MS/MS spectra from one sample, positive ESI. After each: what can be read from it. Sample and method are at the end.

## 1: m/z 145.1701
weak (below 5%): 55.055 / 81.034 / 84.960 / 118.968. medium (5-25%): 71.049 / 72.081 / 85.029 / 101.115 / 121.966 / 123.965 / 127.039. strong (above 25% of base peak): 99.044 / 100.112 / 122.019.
C8H21N2+; most likely C8H20N2 as [M+H]+. No structure assigned. Class: Organonitrogen compounds. Estimated probability 0.91. It comes off at 0.1 min.
Annotated peaks: 55.055 C4H7+; 72.081 C4H10N+; 100.112 C6H14N+

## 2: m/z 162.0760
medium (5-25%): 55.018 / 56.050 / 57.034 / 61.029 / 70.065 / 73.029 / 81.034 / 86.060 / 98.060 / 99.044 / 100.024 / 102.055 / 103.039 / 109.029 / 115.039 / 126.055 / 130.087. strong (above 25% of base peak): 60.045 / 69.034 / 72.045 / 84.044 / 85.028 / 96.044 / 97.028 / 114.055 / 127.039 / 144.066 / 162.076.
Composition C6H12NO4+; not identified further. Estimated probability 1.00. It comes off at 0.2 min.
Annotated peaks: 55.018 C3H3O+; 56.050 C3H6N+; 57.034 C3H5O+; 60.045 C2H6NO+; 61.029 C2H5O2+; 69.034 C4H5O+; 70.065 C4H8N+; 72.045 C3H6NO+; 73.029 C3H5O2+; 81.034 C5H5O+; 84.044 C4H6NO+; 85.028 C4H5O2+; 86.060 C4H8NO+; 96.044 C5H6NO+; 97.028 C5H5O2+; 98.060 C5H8NO+; 99.044 C5H7O2+; 102.055 C4H8NO2+; 103.039 C4H7O3+; 109.029 C6H5O2+; 114.055 C5H8NO2+; 115.039 C5H7O3+; 126.055 C6H8NO2+; 127.039 C6H7O3+; 144.066 C6H10NO3+; 162.076 C6H12NO4+ (precursor)

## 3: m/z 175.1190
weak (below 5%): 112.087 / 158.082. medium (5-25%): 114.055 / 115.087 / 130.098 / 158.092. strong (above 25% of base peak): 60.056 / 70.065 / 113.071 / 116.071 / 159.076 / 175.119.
C6H14N4O2, seen as [M+H]+; assigned to Arginine, NC(N)=NCCCC(N)C(=O)O. Class: Carboxylic acids and derivatives. Estimated probability 0.92. It comes off at 0.2 min.
Annotated peaks: 70.065 C4H8N+; 112.087 C5H10N3+; 113.071 C5H9N2O+; 114.055 C5H8NO2+; 115.087 C5H11N2O+; 116.071 C5H10NO2+ from *CCCC(N)C(=O)O; 130.098 C5H12N3O+; 158.092 C6H12N3O2+; 175.119 C6H15N4O2+ (precursor)
Possible structures for C6H14N4O2 [M+H]+ (probability): Arginine, NC(N)=NCCCC(N)C(=O)O 0.92; not listed 0.08

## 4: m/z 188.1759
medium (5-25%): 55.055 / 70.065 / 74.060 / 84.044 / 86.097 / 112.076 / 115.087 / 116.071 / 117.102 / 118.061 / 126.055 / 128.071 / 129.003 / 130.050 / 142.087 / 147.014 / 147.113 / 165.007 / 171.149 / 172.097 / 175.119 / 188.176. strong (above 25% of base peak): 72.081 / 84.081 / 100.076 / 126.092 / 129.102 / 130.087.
[M+H]+ of C9H21N3O. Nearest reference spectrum N1-Acetylspermidine, C(CNCCCCN)CNC(C)=O; the fit is partial, so an isomer is as likely. (Organic acids and derivatives / Carboximidic acids and derivatives). It comes off at 0.2 min.
Annotated peaks: 70.065 C4H8N+; 72.081 C4H10N+; 84.044 C4H6NO+; 84.081 C5H10N+; 86.097 C5H12N+; 100.076 C5H10NO+; 117.102 C5H13N2O+; 129.102 C6H13N2O+; 171.149 C9H19N2O+; 188.176 C9H22N3O+ (precursor)

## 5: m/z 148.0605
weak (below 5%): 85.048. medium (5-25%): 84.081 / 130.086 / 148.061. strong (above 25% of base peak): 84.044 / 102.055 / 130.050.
Putatively glutamic acid (C5H9NO4, [M+H]+): NC(CCC(=O)O)C(=O)O Stereochemistry is not determined. (Organic acids and derivatives > Carboxylic acids and derivatives). It comes off at 0.3 min.
Annotated peaks: 84.044 C4H6NO+; 102.055 C4H8NO2+; 130.050 C5H8NO3+; 148.061 C5H10NO4+ (precursor)

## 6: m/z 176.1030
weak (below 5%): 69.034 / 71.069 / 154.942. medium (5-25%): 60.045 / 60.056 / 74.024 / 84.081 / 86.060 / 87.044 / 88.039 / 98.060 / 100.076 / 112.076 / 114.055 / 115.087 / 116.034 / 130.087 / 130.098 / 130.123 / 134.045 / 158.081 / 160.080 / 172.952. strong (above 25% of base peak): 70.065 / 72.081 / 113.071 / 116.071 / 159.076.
Tentative: Citrulline (C6H13N3O3, [M+H]+), NC(=O)NCCCC(N)C(=O)O, or a close isomer. Belongs to Organic acids and derivatives / Carboxylic acids and derivatives. It comes off at 0.3 min.
Annotated peaks: 70.065 C4H8N+; 86.060 C4H8NO+; 113.071 C5H9N2O+; 114.055 C5H8NO2+; 115.087 C5H11N2O+; 116.071 C5H10NO2+; 130.098 C5H12N3O+; 159.076 C6H11N2O3+

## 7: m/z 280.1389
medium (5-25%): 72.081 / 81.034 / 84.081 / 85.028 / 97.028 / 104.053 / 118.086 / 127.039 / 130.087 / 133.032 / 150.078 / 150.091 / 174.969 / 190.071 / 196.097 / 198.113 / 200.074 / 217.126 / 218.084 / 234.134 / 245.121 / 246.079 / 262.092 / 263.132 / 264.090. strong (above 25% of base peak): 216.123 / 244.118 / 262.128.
C11H22NO7+; most likely C11H21NO7 as [M+H]+. No structure assigned. Class: Carboxylic acids and derivatives. Estimated probability 0.96. It comes off at 0.3 min.
Annotated peaks: 72.081 C4H10N+; 81.034 C5H5O+; 84.081 C5H10N+; 85.028 C4H5O2+; 97.028 C5H5O2+; 118.086 C5H12NO2+; 127.039 C6H7O3+; 130.087 C6H12NO2+; 150.091 C9H12NO+; 190.071 C7H12NO5+; 196.097 C10H14NO3+; 198.113 C10H16NO3+; 216.123 C10H18NO4+; 234.134 C10H20NO5+; 244.118 C11H18NO5+; 262.128 C11H20NO6+
Possible structures for C11H21NO7 [M+H]+ (probability): N-(1-Deoxy-1-fructosyl)valine, CC(C)C(NCC1(O)OC(CO)C(O)C1O)C(=O)O 0.15; CC(C)C(NCC(=O)C(O)C(O)C(O)CO)C(=O)O 0.08; N-(1-deoxy-fructopyranos-1-yl)-valine betaine, CC(C)C(NCC1(O)OCC(O)C(O)C1O)C(=O)O 0.07; not listed 0.70

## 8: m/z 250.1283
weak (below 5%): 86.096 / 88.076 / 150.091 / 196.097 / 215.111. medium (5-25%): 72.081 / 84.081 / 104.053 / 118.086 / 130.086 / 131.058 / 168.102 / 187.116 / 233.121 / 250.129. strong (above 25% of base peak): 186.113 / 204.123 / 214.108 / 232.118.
C10H20NO6+; most likely C10H19NO6 as [M+H]+. No structure assigned. Class: Carboxylic acids and derivatives. Estimated probability 0.99. It comes off at 0.3 min.
Annotated peaks: 72.081 C4H10N+; 84.081 C5H10N+; 86.096 C5H12N+; 88.076 C4H10NO+; 118.086 C5H12NO2+; 130.086 C6H12NO2+; 150.091 C9H12NO+; 168.102 C9H14NO2+; 186.113 C9H16NO3+; 196.097 C10H14NO3+; 204.123 C9H18NO4+; 214.108 C10H16NO4+; 232.118 C10H18NO5+; 250.129 C10H20NO6+ (precursor)
Possible structures for C10H19NO6 [M+H]+ (probability): CC(C)C(NCC1(O)OCC(O)C1O)C(=O)O (in silico) 0.14; CC(C)C(NCC(=O)C(O)C(O)CO)C(=O)O 0.13; O=C(O)CCCCNCC1(O)OCC(O)C1O 0.04; not listed 0.69

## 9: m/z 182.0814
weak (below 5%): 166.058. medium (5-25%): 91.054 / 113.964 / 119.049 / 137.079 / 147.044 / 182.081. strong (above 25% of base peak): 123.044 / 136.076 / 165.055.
C9H11NO3, seen as [M+H]+. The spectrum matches Tyrosine, NC(Cc1ccc(O)cc1)C(=O)O (MSI level 2). Compound class: Organic acids and derivatives / Carboxylic acids and derivatives. It comes off at 0.3 min.
Annotated peaks: 91.054 C7H7+; 119.049 C8H7O+; 123.044 C7H7O2+; 136.076 C8H10NO+; 147.044 C9H7O2+; 165.055 C9H9O3+; 182.081 C9H12NO3+ (precursor)

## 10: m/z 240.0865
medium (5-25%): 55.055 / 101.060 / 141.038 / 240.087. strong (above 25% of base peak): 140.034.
C11H14NO5+; most likely C11H13NO5 as [M+H]+. No structure assigned. Class: Pyridines and derivatives. Estimated probability 0.94. It comes off at 0.4 min.
Annotated peaks: 55.055 C4H7+; 101.060 C5H9O2+; 140.034 C6H6NO3+; 240.087 C11H14NO5+ (precursor)

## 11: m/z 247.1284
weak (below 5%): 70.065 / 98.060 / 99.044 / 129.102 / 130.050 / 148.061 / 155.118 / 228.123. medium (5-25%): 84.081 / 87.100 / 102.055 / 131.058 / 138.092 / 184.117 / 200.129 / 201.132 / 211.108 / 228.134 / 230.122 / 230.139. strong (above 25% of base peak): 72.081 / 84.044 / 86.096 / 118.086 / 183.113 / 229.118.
C10H19N2O5+; most likely C10H18N2O5 as [M+H]+. No structure assigned. Class: Carboxylic acids and derivatives. Estimated probability 1.00. It comes off at 0.4 min.
Annotated peaks: 70.065 C4H8N+; 72.081 C4H10N+; 84.044 C4H6NO+; 84.081 C5H10N+; 86.096 C5H12N+; 98.060 C5H8NO+; 99.044 C5H7O2+; 102.055 C4H8NO2+; 118.086 C5H12NO2+; 129.102 C6H13N2O+; 130.050 C5H8NO3+; 138.092 C8H12NO+; 148.061 C5H10NO4+; 155.118 C8H15N2O+; 183.113 C9H15N2O2+; 211.108 C10H15N2O3+; 229.118 C10H17N2O4+
Possible structures for C10H18N2O5 [M+H]+ (probability): H-glu-val-oh, CC(C)C(NC(=O)C(N)CCC(=O)O)C(=O)O 0.49; gamma-glutamylvaline, CC(C)C(NC(=O)CCC(N)C(=O)O)C(=O)O 0.09; not listed 0.42

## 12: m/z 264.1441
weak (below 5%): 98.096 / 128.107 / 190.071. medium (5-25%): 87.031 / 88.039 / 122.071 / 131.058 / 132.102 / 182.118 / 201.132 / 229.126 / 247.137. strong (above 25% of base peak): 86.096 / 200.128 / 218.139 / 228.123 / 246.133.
Level 3: related to the [M+H]+ ion of a known compound, CC(C)(C)C(N)C(=O)OCC(=O)C(O)C(O)C(O)CO, with -CH2O (-30.0106 Da). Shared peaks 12, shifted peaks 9. That gives C11H21NO6 ([M+H]+). Treat the relationship as a lead only. It comes off at 0.4 min.
Annotated peaks: 86.096 C5H12N+; 98.096 C6H12N+; 128.107 C7H14NO+; 132.102 C6H14NO2+; 182.118 C10H16NO2+; 200.128 C10H18NO3+; 218.139 C10H20NO4+; 228.123 C11H18NO4+; 246.133 C11H20NO5+

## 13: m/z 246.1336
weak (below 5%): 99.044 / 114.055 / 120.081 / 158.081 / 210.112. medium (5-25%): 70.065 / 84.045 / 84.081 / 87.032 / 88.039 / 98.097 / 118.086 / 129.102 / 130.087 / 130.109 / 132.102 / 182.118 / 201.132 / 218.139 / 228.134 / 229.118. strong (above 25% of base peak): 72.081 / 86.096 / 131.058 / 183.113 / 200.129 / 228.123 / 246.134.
Composition C11H20NO5+; not identified further. Class: Carboxylic acids and derivatives. Estimated probability 0.95. It comes off at 0.4 min.
Annotated peaks: 70.065 C4H8N+; 72.081 C4H10N+; 84.045 C4H6NO+; 84.081 C5H10N+; 86.096 C5H12N+; 88.039 C3H6NO2+; 98.097 C6H12N+; 99.044 C5H7O2+; 114.055 C5H8NO2+; 118.086 C5H12NO2+; 120.081 C8H10N+; 130.087 C6H12NO2+; 132.102 C6H14NO2+; 158.081 C7H12NO3+; 182.118 C10H16NO2+; 200.129 C10H18NO3+; 210.112 C11H16NO3+; 218.139 C10H20NO4+; 228.123 C11H18NO4+; 246.134 C11H20NO5+ (precursor)

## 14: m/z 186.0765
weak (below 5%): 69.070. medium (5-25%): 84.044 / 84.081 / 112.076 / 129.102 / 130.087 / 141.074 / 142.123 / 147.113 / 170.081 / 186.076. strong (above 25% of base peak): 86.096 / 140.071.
Composition C8H12NO4+; not identified further. Estimated probability 1.00. It comes off at 0.4 min.
Annotated peaks: 69.070 C5H9+; 84.044 C4H6NO+; 84.081 C5H10N+; 86.096 C5H12N+; 112.076 C6H10NO+; 130.087 C6H12NO2+; 140.071 C7H10NO2+; 186.076 C8H12NO4+ (precursor)

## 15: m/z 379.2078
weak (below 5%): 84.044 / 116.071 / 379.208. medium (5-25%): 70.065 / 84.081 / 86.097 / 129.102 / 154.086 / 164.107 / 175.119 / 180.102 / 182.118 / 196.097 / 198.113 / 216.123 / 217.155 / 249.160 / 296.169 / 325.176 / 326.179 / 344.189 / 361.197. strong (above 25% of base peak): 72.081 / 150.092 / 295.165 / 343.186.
C16H31N2O8+; most likely C16H30N2O8 as [M+H]+. No structure assigned. Class: Carboxylic acids and derivatives. Estimated probability 0.99. It comes off at 0.5 min.
Annotated peaks: 70.065 C4H8N+; 72.081 C4H10N+; 84.044 C4H6NO+; 84.081 C5H10N+; 86.097 C5H12N+; 116.071 C5H10NO2+; 129.102 C6H13N2O+; 150.092 C9H12NO+; 154.086 C8H12NO2+; 164.107 C10H14NO+; 180.102 C10H14NO2+; 182.118 C10H16NO2+; 196.097 C10H14NO3+; 198.113 C10H16NO3+; 216.123 C10H18NO4+; 217.155 C10H21N2O3+; 249.160 C14H21N2O2+; 295.165 C15H23N2O4+; 325.176 C16H25N2O5+; 343.186 C16H27N2O6+; 361.197 C16H29N2O7+; 379.208 C16H31N2O8+ (precursor)
Possible structures for C16H30N2O8 [M+H]+ (probability): CC(C)C(NC(=O)C(NCC(=O)C(O)C(O)C(O)CO)C(C)C)C(=O)O (in silico) 0.12; CC(C)C(NC(=O)C(NCC1(O)OC(CO)C(O)C1O)C(C)C)C(=O)O (in silico) 0.04; not listed 0.84

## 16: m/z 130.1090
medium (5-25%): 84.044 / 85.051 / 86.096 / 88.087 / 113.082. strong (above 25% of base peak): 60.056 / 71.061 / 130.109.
Composition C4H12N5+; not identified further. Class: Organonitrogen compounds. Estimated probability 1.00. It comes off at 0.5 min.
Annotated peaks: 71.061 C3H7N2+; 88.087 C3H10N3+; 113.082 C4H9N4+; 130.109 C4H12N5+ (precursor)

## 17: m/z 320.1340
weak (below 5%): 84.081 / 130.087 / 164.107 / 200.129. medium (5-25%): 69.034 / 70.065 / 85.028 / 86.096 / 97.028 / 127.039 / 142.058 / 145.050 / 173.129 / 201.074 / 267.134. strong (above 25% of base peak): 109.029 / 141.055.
C13H22NO8+; most likely C13H18O8 as [M+NH4]+. No structure assigned. Class: Organooxygen compounds. Estimated probability 0.98. It comes off at 0.5 min.
Annotated peaks: 69.034 C4H5O+; 85.028 C4H5O2+; 97.028 C5H5O2+; 109.029 C6H5O2+; 127.039 C6H7O3+; 141.055 C7H9O3+; 145.050 C6H9O4+; 164.107 C10H14NO+; 200.129 C10H18NO3+
Possible structures for C13H18O8 [M+NH4]+ (probability): COc1c(O)cccc1OC1OC(CO)C(O)C(O)C1O 0.08; Methoxybenzenediol + O-Hex, COc1cc(O)ccc1OC1OC(CO)C(O)C(O)C1O 0.06; COc1cc(O)cc(OC2OC(CO)C(O)C(O)C2O)c1 0.03; not listed 0.83

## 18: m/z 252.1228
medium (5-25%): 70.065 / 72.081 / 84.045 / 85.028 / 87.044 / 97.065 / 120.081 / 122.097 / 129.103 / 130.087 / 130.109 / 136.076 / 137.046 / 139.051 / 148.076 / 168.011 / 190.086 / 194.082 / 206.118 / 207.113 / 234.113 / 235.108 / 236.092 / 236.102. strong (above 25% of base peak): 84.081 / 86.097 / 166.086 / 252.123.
C13H18NO4+; most likely C13H17NO4 as [M+H]+. No structure assigned. Class: Carboxylic acids and derivatives. Estimated probability 0.93. It comes off at 0.5 min.
Annotated peaks: 70.065 C4H8N+; 72.081 C4H10N+; 84.045 C4H6NO+; 84.081 C5H10N+; 85.028 C4H5O2+; 86.097 C5H12N+; 87.044 C4H7O2+; 97.065 C6H9O+; 120.081 C8H10N+; 122.097 C8H12N+; 130.087 C6H12NO2+; 136.076 C8H10NO+; 148.076 C9H10NO+; 166.086 C9H12NO2+; 190.086 C11H12NO2+; 194.082 C10H12NO3+; 206.118 C12H16NO2+; 234.113 C13H16NO3+; 236.092 C12H14NO4+; 252.123 C13H18NO4+ (precursor)

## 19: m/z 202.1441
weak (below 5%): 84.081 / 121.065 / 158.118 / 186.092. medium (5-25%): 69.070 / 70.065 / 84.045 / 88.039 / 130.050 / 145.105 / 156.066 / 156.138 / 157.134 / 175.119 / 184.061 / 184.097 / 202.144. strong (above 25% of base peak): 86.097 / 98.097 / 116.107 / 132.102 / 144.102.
C10H20NO3+; most likely C10H19NO3 as [M+H]+. No structure assigned. Class: Carboxylic acids and derivatives. Estimated probability 0.98. It comes off at 0.5 min.
Annotated peaks: 69.070 C5H9+; 70.065 C4H8N+; 84.045 C4H6NO+; 84.081 C5H10N+; 86.097 C5H12N+; 88.039 C3H6NO2+; 98.097 C6H12N+; 116.107 C6H14NO+; 121.065 C8H9O+; 130.050 C5H8NO3+; 132.102 C6H14NO2+; 144.102 C7H14NO2+; 156.138 C9H18NO+; 158.118 C8H16NO2+; 202.144 C10H20NO3+ (precursor)
Possible structures for C10H19NO3 [M+H]+ (probability): CC(=O)CCNC(CC(C)C)C(=O)O (in silico) 0.13; CC(=O)CC(C)NC(C(=O)O)C(C)C 0.07; not listed 0.80

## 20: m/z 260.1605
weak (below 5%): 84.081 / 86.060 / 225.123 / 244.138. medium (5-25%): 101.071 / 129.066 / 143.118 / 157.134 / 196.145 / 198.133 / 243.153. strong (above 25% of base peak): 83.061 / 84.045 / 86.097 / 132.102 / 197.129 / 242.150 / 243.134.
C11H22N3O4+; most likely C11H21N3O4 as [M+H]+. No structure assigned. Class: Carboxylic acids and derivatives. Estimated probability 1.00. It comes off at 0.5 min.
Annotated peaks: 83.061 C4H7N2+; 84.045 C4H6NO+; 84.081 C5H10N+; 86.060 C4H8NO+; 86.097 C5H12N+; 101.071 C4H9N2O+; 129.066 C5H9N2O2+; 132.102 C6H14NO2+; 143.118 C7H15N2O+; 157.134 C8H17N2O+; 196.145 C10H18N3O+; 197.129 C10H17N2O2+; 225.123 C11H17N2O3+; 242.150 C11H20N3O3+; 243.134 C11H19N2O4+
Possible structures for C11H21N3O4 [M+H]+ (probability): Gln-Ile, CCC(C)C(NC(=O)C(N)CCC(N)=O)C(=O)O 0.10; Gln-Leu, CC(C)CC(NC(=O)C(N)CCC(N)=O)C(=O)O 0.06; not listed 0.84

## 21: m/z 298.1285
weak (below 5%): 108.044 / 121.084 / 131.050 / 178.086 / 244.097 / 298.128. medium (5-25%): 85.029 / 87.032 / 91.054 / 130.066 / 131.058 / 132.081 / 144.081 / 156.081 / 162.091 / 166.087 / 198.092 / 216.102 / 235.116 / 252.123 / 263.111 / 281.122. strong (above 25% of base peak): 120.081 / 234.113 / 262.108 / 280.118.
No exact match. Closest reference: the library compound, O=CC(NC(Cc1ccccc1)C(=O)O)C(O)C(O)C(O)CO ([M+H]+ 328.1391), shifted by -30.0106 (-CH2O). (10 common, 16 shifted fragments) Ion C14H20NO6+, neutral C14H19NO6. The link is tentative. It comes off at 0.6 min.
Annotated peaks: 85.029 C4H5O2+; 91.054 C7H7+; 120.081 C8H10N+; 130.066 C9H8N+; 131.050 C9H7O+; 132.081 C9H10N+; 144.081 C10H10N+; 156.081 C11H10N+; 162.091 C10H12NO+; 166.087 C9H12NO2+; 178.086 C10H12NO2+; 198.092 C13H12NO+; 216.102 C13H14NO2+; 234.113 C13H16NO3+; 244.097 C14H14NO3+; 252.123 C13H18NO4+; 262.108 C14H16NO4+; 280.118 C14H18NO5+; 298.128 C14H20NO6+ (precursor)

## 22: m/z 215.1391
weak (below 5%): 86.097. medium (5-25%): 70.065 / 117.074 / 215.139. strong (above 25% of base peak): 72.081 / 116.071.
[M+H]+, C10H18N2O3, CC(C)C(N)C(=O)N1CCCC1C(=O)O, Valylproline [level 2]. Compound class: Carboxylic acids and derivatives. It comes off at 0.6 min.
Annotated peaks: 70.065 C4H8N+ pyrrolinium (proline/pyrrolidine immonium); 72.081 C4H10N+ valine immonium; 86.097 C5H12N+; 116.071 C5H10NO2+ from *N1CCCC1C(=O)O; 215.139 C10H19N2O3+ (precursor)

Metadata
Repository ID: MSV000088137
